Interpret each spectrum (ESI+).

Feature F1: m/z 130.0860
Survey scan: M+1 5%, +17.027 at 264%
strong (>30%): 84.0807 [C5H10N+ (loss of CH2O2)]
medium (5-30%): 130.0861 [C6H12NO2+ (precursor)] 84.0444 [C4H6NO+ (loss of C2H6O)]
weak (<5%): 70.0650 [C4H8N+ (loss of C2H4O2)]
Assignment: Ion formula C6H12NO2+; adduct and structure open. Likely class: Carboxylic acids and derivatives. May be an in-source fragment. tR 863 s. CE 50.

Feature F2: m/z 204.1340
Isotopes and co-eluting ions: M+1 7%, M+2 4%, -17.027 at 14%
strong (>30%): 84.0807 [C5H10N+]
medium (5-30%): 129.1021 [C6H13N2O+ (loss of C2H5NO2)] 130.0862 [C6H12NO2+ (loss of C2H6N2O)] 147.1125 [C6H15N2O2+ (loss of C2H3NO)]
weak (<5%): 67.0929 56.0495 204.1333 [C8H18N3O3+ (precursor)]
Assignment: Likely formula C8H17N3O3 ([M+H]+, ion C8H18N3O3+). Likely class: Carboxylic acids and derivatives. tR 863 s. CE 50.
Possible structures for C8H17N3O3 [M+H]+ (probability): GK dipeptide, NCCCCC(NC(=O)CN)C(=O)O (51%); lysylglycine, NCCCCC(N)C(=O)NCC(=O)O (10%); something else (39%)

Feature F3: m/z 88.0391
strong (>30%): 42.0337 [C2H4N+ (loss of CH2O2)] 88.0394 [C3H6NO2+ (precursor)]
medium (5-30%): 70.0287 [C3H4NO+ (loss of H2O)] 69.0216 70.0900
Assignment: Ion formula C3H6NO2+; adduct and structure open. May be an in-source fragment. tR 863 s. CE 50.

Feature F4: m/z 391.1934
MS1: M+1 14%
strong (>30%): 70.0650 [C4H8N+] 175.1193 [C6H15N4O2+] 84.0442 [C4H6NO+] 60.0443 [C2H6NO+] 116.0706 [C5H10NO2+]
medium (5-30%): 189.0871 [C7H13N2O4+] 126.0548 [C6H8NO2+] 391.1944 [C14H27N6O7+ (precursor)] 158.0927 [C6H12N3O2+] 60.0555 102.0549 [C4H8NO2+] 84.0807 [C5H10N+] 115.0872 [C5H11N2O+] 171.0768 [C7H11N2O3+] 112.0870 [C5H10N3+] 98.0602 [C5H8NO+]
Assignment: Likely formula C14H26N6O7 ([M+H]+, ion C14H27N6O7+). Likely class: Polypeptides. tR 863 s. CE 50.
Possible structures for C14H26N6O7 [M+H]+ (probability): Ser-Glu-Arg, NC(N)=NCCCC(NC(=O)C(CCC(=O)O)NC(=O)C(N)CO)C(=O)O (48%); Glu-Ser-Arg, NC(N)=NCCCC(NC(=O)C(CO)NC(=O)C(N)CCC(=O)O)C(=O)O (4%); something else (48%)

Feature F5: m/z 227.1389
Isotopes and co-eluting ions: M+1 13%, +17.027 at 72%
strong (>30%): 70.0653 [C4H8N+] 181.1337 [C10H17N2O+ (loss of CH2O2)] 153.1381 [C9H17N2+ (loss of C2H2O3)] 86.0963 [C5H12N+] 82.0651 [C5H8N+] 58.0651 [C3H8N+] 68.0494 [C4H6N+] 109.1205
medium (5-30%): 84.0807 [C5H10N+]
Assignment: Likely formula C11H18N2O3 ([M+H]+, ion C11H19N2O3+). Likely class: Carboxylic acids and derivatives. tR 863 s. CE 50.
Possible structures for C11H18N2O3 [M+H]+ (probability): cyclo(L-Leu-L-4-Hyp), CC(C)CC1NC(=O)C2CC(O)CN2C1=O (12%); CC(C)CC1NC(=O)C2C(O)CCN2C1=O (10%); CCC(C)C1NC(=O)C2C(O)CCN2C1=O (7%); CCC(C)C1NC(=O)C2CCC(O)N2C1=O (4%); Staphyloamide A, CCC(C)C1NC(=O)C2(O)CCCN2C1=O (4%); something else (63%)

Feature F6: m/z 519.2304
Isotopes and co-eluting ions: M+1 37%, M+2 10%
strong (>30%): 110.0711 [C5H8N3+] 156.0767 [C6H10N3O2+] 70.0652 [C4H8N+]
medium (5-30%): 235.1186 [C11H15N4O2+] 253.1285 84.0809 [C5H10N+] 267.1100 [C12H11N8+] 446.6914 418.8374 232.2538 418.6952
Assignment: Likely formula C22H30N8O7 ([M+H]+, ion C22H31N8O7+). tR 863 s. CE 50.
Possible structures for C22H30N8O7 [M+H]+ (probability): NC(Cc1cnc[nH]1)C(=O)NC(CCC(=O)O)C(=O)N1CCCC1C(=O)NC(Cc1cnc[nH]1)C(=O)O (in silico) (8%); NC(CCC(=O)O)C(=O)NC(Cc1cnc[nH]1)C(=O)N1CCCC1C(=O)NC(Cc1cnc[nH]1)C(=O)O (in silico) (5%); NC(CCC(=O)NC(Cc1cnc[nH]1)C(=O)N1CCCC1C(=O)NC(Cc1cnc[nH]1)C(=O)O)C(=O)O (in silico) (3%); something else (84%)

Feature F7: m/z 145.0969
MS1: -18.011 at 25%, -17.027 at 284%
strong (>30%): 128.0701 [C6H10NO2+ (loss of NH3)] 82.0647 [C5H8N+ (loss of CH5NO2)] 55.0541 [C4H7+ (loss of C2H6N2O2)] 56.0497 [C3H6N+ (loss of C3H7NO2)] 100.0758 [C5H10NO+ (loss of CH3NO)]
Assignment: Ion formula C6H13N2O2+; adduct and structure open. tR 863 s. CE 50.
Possible structures (probability): 6-aminopiperidine-2-carboxylic acid, NC1CCCC(C(=O)O)N1 as [M+H]+ (36%); 5-hydroxylysine, NCC(O)CCC(N)C(=O)O as [M+H-H2O]+ (18%); 5-(aminomethyl)pyrrolidine-2-carboxylic acid, NCC1CCC(C(=O)O)N1 as [M+H]+ (5%); something else (41%)

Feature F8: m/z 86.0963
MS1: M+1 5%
strong (>30%): 86.0963 [C5H12N+ (precursor)] 44.0494 [C2H6N+ (loss of C3H6)]
medium (5-30%): 69.0698 [C5H9+ (loss of NH3)] 41.0385 [C3H5+ (loss of C2H7N)] 43.0542 [C3H7+ (loss of C2H5N)]
weak (<5%): 69.0335 57.0572 58.0651 42.0337
Assignment: Ion formula C5H12N+; adduct and structure open. May be an in-source fragment. tR 864 s. CE 50.

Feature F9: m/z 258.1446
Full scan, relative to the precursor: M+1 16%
strong (>30%): 84.0806 [C5H10N+] 84.0443 [C4H6NO+] 129.1019 [C6H13N2O+]
medium (5-30%): 130.0860 [C6H12NO2+] 258.1448 [C11H20N3O4+ (precursor)] 147.1129 [C6H15N2O2+] 56.0495 [C3H6N+] 157.0973 102.0549 [C4H8NO2+]
weak (<5%): 98.0966 70.0653 [C4H8N+]
Assignment: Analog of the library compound (NC(CCCCNC(=O)CCC(N)C(=O)O)C(=O)O); mass difference -18.0106, -H2O. Ion formula C11H20N3O4+. The scaffold is a hypothesis. tR 864 s. CE 50.

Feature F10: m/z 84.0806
strong (>30%): 84.0807 [C5H10N+ (precursor)]
medium (5-30%): 56.0494 [C3H6N+ (loss of C2H4)]
weak (<5%): 82.0650 55.0541 [C4H7+ (loss of CH3N)]
Assignment: Ion formula C5H10N+; adduct and structure open. May be an in-source fragment. tR 864 s. CE 50.

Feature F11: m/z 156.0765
strong (>30%): 110.0712 [C5H8N3+ histidine immonium]
medium (5-30%): 83.0602 [C4H7N2+ (loss of C2H3NO2)] 93.0450 [C5H5N2+ (loss of CH5NO2)] 156.0768 [C6H10N3O2+ (precursor)] 95.0603 [C5H7N2+ (loss of CH3NO2)]
weak (<5%): 82.0528 110.0959
Assignment: C6H9N3O2, seen as [M+H]+. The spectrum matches histidine, NC(Cc1cnc[nH]1)C(=O)O (MSI level 2). Possibly an in-source product of F6. tR 865 s. CE 50.

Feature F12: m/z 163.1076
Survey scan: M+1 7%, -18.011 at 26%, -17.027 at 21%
strong (>30%): 82.0649 [C5H8N+ (loss of CH7NO3)] 128.0706 [C6H10NO2+ (loss of H2O + NH3)] 56.0496 [C3H6N+] 55.0543 [C4H7+]
medium (5-30%): 74.0235 [C2H4NO2+ (loss of C4H11NO)] 100.0753 [C5H10NO+ (loss of CH5NO2)]
Assignment: Level 2: 5-hydroxylysine | C6H14N2O3 | [M+H]+ | NCC(O)CCC(N)C(=O)O. tR 865 s. CE 50.

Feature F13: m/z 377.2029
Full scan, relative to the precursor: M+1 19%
strong (>30%): 84.0807 [C5H10N+]
medium (5-30%): 129.1022 [C6H13N2O+] 130.0863 [C6H12NO2+] 147.1131 [C6H15N2O2+] 88.0394 [C3H6NO2+] 76.9351 67.9036
weak (<5%): 262.9529
Assignment: Likely formula C15H28N4O7 ([M+H]+, ion C15H29N4O7+). tR 865 s. CE 50.

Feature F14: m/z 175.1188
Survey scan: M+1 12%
strong (>30%): 70.0650 [C4H8N+] 60.0555
medium (5-30%): 84.0809 116.0708 [C5H10NO2+ (loss of CH5N3)] 112.0756 72.0808 [C4H10N+] 130.0977 [C5H12N3O+ (loss of CH3NO)] 175.1190 [C6H15N4O2+ (precursor)]
weak (<5%): 103.9359 103.9713
Assignment: [M+H]+ of Arginine (C6H14N4O2); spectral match. OC(=O)C(N)CCCNC(=N)N. Class: Organic acids and derivatives / Carboxylic acids and derivatives. tR 865 s. CE 50.

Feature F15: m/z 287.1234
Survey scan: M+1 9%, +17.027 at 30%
strong (>30%): 84.0807 [C5H10N+] 162.0913 [C10H12NO+] 223.1072 [C11H15N2O3+ (loss of CH2O2 + H2O)] 86.0963 [C5H12N+] 82.0653 [C5H8N+]
medium (5-30%): 196.0972 [C10H14NO3+ (loss of C2H5NO3)] 110.0711 179.1187 [C10H15N2O+] 150.0915 [C9H12NO+] 70.0649 [C4H8N+] 129.1032 206.0808 [C11H12NO3+ (loss of CH7NO3)] 88.9551 122.0343 117.8892
Assignment: Ion formula probably C12H19N2O6+. tR 865 s. CE 50.

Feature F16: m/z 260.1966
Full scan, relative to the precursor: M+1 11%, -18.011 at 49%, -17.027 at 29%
strong (>30%): 84.0807 [C5H10N+] 110.0711 [C5H8N3+]
medium (5-30%): 86.0963 [C5H12N+] 70.0651 [C4H8N+] 130.0862 [C6H12NO2+] 83.0606 [C4H7N2+] 129.1023 [C6H13N2O+] 156.0766
weak (<5%): 110.0959 [C7H12N+] 56.0495 [C3H6N+] 147.1124
Assignment: Ion formula C12H26N3O3+; adduct and structure open. May be an in-source fragment. tR 865 s. CE 50.

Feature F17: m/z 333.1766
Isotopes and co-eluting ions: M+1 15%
strong (>30%): 84.0806 [C5H10N+] 91.0542 [C7H7+] 130.0859 [C6H12NO2+] 84.0444 [C4H6NO+]
medium (5-30%): 102.0549 [C4H8NO2+] 129.1019 [C6H13N2O+] 141.0658 [C6H9N2O2+] 159.0763 [C6H11N2O3+] 92.0575 58.0651 [C3H8N+] 70.0653 [C4H8N+] 147.1129 [C6H15N2O2+] 56.9910 310.1944 62.9393 258.1467 291.0214
Assignment: Likely formula C13H24N4O6 ([M+H]+, ion C13H25N4O6+). Likely class: Polypeptides. tR 865 s. CE 50.

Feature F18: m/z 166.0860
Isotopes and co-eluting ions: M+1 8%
strong (>30%): 120.0806 [C8H10N+ (loss of CH2O2)]
medium (5-30%): 103.0541 [C8H7+ (loss of CH5NO2)]
Assignment: C9H11NO2, seen as [M+H]+. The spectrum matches Phenylalanine, NC(Cc1ccccc1)C(=O)O (MSI level 2). tR 866 s. CE 50.

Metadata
Species: Escherichia coli
Instrument: Thermo Orbitrap Exploris 240
Sample metadata: time: 2 h; dose: 4x MIC; strain: clinical isolate; material: culture supernatant
Study: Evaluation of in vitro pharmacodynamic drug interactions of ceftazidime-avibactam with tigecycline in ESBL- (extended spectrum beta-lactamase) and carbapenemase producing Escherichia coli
